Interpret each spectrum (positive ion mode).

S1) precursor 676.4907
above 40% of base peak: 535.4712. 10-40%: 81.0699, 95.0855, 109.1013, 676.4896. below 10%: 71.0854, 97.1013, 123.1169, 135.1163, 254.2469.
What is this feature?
[M+H]+ of PE 31:1, C36H70NO8P (rule-based lipid annotation). Sum composition; the individual chains are not resolved. Eluted at 1026 s.
Annotated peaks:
  676.4896: precursor
  535.4712: C34H63O4+ (loss of C2H8NO4P)
  254.2469: C16H32NO+
  123.1169: C9H15+
  109.1013: C8H13+
  97.1013: C7H13+
  95.0855: C7H11+
  81.0699: C6H9+

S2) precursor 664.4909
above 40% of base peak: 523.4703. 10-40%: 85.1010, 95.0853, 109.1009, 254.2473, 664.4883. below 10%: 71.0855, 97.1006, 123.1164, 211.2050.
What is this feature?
[M+H]+ of PE 30:0, C35H70NO8P (rule-based lipid annotation). Sum composition; the individual chains are not resolved. Eluted at 1022 s.
Annotated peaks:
  664.4883: precursor
  523.4703: C33H63O4+ (loss of C2H8NO4P)
  254.2473: C16H32NO+
  211.2050: C14H27O+
  123.1164: C9H15+
  109.1009: C8H13+
  97.1006: C7H13+
  95.0853: C7H11+
  85.1010: C6H13+
  71.0855: C5H11+

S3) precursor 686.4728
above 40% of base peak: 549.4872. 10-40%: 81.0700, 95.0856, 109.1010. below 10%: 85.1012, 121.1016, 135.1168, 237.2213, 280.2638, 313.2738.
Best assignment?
Lipid PE 30:0 (C35H70NO8P, [M+Na]+); chains and positions are not fixed. Another ion of the same compound would help confirm this. Eluted at 1021 s.
Annotated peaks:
  313.2738: C19H37O3+
  280.2638: C18H34NO+
  237.2213: C16H29O+
  121.1016: C9H13+
  109.1010: C8H13+
  95.0856: C7H11+
  85.1012: C6H13+
  81.0700: C6H9+

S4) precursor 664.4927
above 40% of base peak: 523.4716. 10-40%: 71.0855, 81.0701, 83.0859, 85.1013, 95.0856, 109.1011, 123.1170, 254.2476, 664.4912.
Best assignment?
Fragments are those of a phosphatidylethanolamine. Mass fits PE 30:0, C35H70NO8P, as [M+H]+. Eluted at 1020 s.
Annotated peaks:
  664.4912: precursor
  523.4716: C33H63O4+ (loss of C2H8NO4P)
  254.2476: C16H32NO+
  123.1170: C9H15+
  109.1011: C8H13+
  95.0856: C7H11+
  85.1013: C6H13+
  83.0859: C6H11+
  81.0701: C6H9+
  71.0855: C5H11+

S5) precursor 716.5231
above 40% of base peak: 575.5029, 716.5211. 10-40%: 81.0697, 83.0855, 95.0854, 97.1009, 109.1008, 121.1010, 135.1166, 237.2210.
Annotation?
PE 34:2, C39H74NO8P, [M+H]+; phosphatidylethanolamine by its class-specific fragments. Only the total of carbons and double bonds is known. Eluted at 1026 s.
Annotated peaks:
  716.5211: precursor
  575.5029: C37H67O4+ (loss of C2H8NO4P)
  237.2210: C16H29O+
  121.1010: C9H13+
  109.1008: C8H13+
  97.1009: C7H13+
  95.0854: C7H11+
  83.0855: C6H11+
  81.0697: C6H9+

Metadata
Species: Pseudoalteromonas
Instrument: impact II
This injection: medium: broth; extract: Lyophilized; strain: McH1-7
Title: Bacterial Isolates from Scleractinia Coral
